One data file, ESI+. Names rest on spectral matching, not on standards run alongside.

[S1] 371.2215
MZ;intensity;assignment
105.0699;0.10;C8H9+
107.0854;0.11;C8H11+
119.0857;0.10;C9H11+
121.1012;0.10;C9H13+
133.1012;0.11;C10H13+
145.1013;0.30;C11H13+
159.1171;0.13;C12H15+
171.1172;0.11;C13H15+
255.2113;0.28;C19H27+ (C4H4O4 lost)
307.2061;0.10;C22H27O+ (CH2O2 + H2O lost)
325.2169;0.28;C22H29O2+ (CH2O2 lost)
335.2011;0.11;C23H27O2+ (2 H2O lost)
353.2119;0.32;C23H29O3+ (H2O lost)
371.2222;1.00;precursor
-> The ion is C23H31O4+. Confidence 0.95. Retention 9.9 min.

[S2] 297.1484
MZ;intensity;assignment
95.0855;0.04;
222.1041;0.56;C16H14O+•
223.1125;0.05;C16H15O+ (C3H6O2 lost)
251.1432;1.00;C18H19O+ (CH2O2 lost)
279.1383;0.55;C19H19O2+ (H2O lost)
-> The ion is C19H21O3+. Confidence 1.00. Retention 10.1 min.

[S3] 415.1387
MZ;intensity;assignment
107.0857;0.08;C8H11+
119.0851;0.26;C9H11+
123.0427;0.06;
341.1393;0.13;C20H21O5+ (C2H2O3 lost)
347.1581;0.07;
351.1227;0.08;C21H19O5+ (CH2O2 + H2O lost)
352.2189;0.13;
355.1182;0.12;C20H19O6+ (C2H4O2 lost)
369.1333;0.63;C21H21O6+ (CH2O2 lost)
379.1184;0.15;C22H19O6+ (2 H2O lost)
382.1043;0.06;
397.1286;1.00;C22H21O7+ (H2O lost)
397.2391;0.07;
415.1370;0.08;precursor
-> C22H23O8+; most likely C22H22O8 as [M+H]+. No structure assigned. Confidence 0.84. Retention 10.2 min.

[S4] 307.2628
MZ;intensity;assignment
81.0700;0.95;C6H9+
89.0597;0.49;
95.0855;0.61;C7H11+
107.0856;0.28;C8H11+
109.1012;0.64;C8H13+ (C12H22O2 lost)
123.1169;0.43;C9H15+ (C11H20O2 lost)
127.1118;0.41;C8H15O+ (C12H20O lost)
137.1324;1.00;C10H17+ (C10H18O2 lost)
149.1327;0.30;C11H17+ (C9H18O2 lost)
163.1481;0.29;C12H19+ (C8H16O2 lost)
203.1793;0.78;C15H23+ (C5H12O2 lost)
271.2418;0.39;C20H31+ (2 H2O lost)
289.2527;0.50;C20H33O+ (H2O lost)
307.2631;0.31;precursor
-> The ion is C20H35O2+. Confidence 1.00. Retention 11.0 min.

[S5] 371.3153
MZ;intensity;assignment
83.0492;0.06;
101.0598;0.50;C5H9O2+
111.0440;0.44;C6H7O2+
129.0546;0.70;C6H9O3+
147.0651;1.00;C6H11O4+
-> Level 3: C22H42O4 | [M+H]+ | Di(2-ethylhexyl) adipate or isomer | CCCCC(CC)COC(=O)CCCCC(=O)OCC(CC)CCCC. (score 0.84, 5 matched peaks). Retention 11.9 min.

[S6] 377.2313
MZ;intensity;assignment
81.0702;0.16;C6H9+
95.0858;0.14;C7H11+
109.1014;0.17;C8H13+
119.0856;0.13;C9H11+
133.1013;0.13;C10H13+
145.1013;0.17;C11H13+
159.1171;0.17;C12H15+
207.1015;0.16;C12H15O3+ (C10H18O2 lost)
235.0972;0.14;C13H15O4+ (C9H18O lost)
313.2158;0.13;C21H29O2+ (CH2O2 + H2O lost)
331.2264;0.15;C21H31O3+ (CH2O2 lost)
341.2118;0.15;C22H29O3+ (2 H2O lost)
359.2230;0.25;C22H31O4+ (H2O lost)
377.2328;1.00;precursor
-> The ion is C22H33O5+. Confidence 0.99. Retention 9.9 min.

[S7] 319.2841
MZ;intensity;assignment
81.0699;0.09;C6H9+
83.0860;0.03;
85.1012;0.23;C6H13+
89.0597;1.00;
95.0856;0.09;C7H11+
100.1309;0.03;
107.0702;0.08;C4H11O3+
109.1009;0.07;C8H13+
123.1170;0.04;C9H15+ (C9H24O4 lost)
133.0860;0.21;
151.0963;0.40;C6H15O4+ (C12H24 lost)
153.8056;0.03;
265.0811;0.03;
301.2141;0.03;
-> The ion is C18H39O4+. Class: Organooxygen compounds. Confidence 1.00. Retention 11.0 min.

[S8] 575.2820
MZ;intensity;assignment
221.1152;0.02;C11H18NaO3+
233.0422;0.23;C10H10NaO5+
251.0527;0.18;C10H12NaO6+
329.2086;0.04;C19H30NaO3+
347.2184;0.09;C19H32NaO4+
371.1613;0.03;
405.1535;0.02;
413.1567;0.02;C21H26NaO7+ (C8H18O3 lost)
431.1688;0.06;C21H28NaO8+ (C8H16O2 lost)
435.2723;0.03;C23H40NaO6+ (C6H4O4 lost)
449.1787;0.15;C21H30NaO9+ (C8H14O lost)
539.2601;0.05;
557.2723;0.15;C29H42NaO9+ (H2O lost)
575.2826;1.00;precursor
-> C29H44NaO10+; most likely C29H44O10 as [M+Na]+. No structure assigned. Confidence 0.98. Retention 10.4 min.

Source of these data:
Source given for the study: environmental samples
MS platform: Q Exactive
Study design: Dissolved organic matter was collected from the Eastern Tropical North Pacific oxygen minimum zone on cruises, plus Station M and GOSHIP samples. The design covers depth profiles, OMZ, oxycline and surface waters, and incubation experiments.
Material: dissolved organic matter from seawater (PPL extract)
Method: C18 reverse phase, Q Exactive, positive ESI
Setting: oxycline
Extract: solid phase extraction (PPL), methanol
Project: Lab ETNP 2017 and 2018
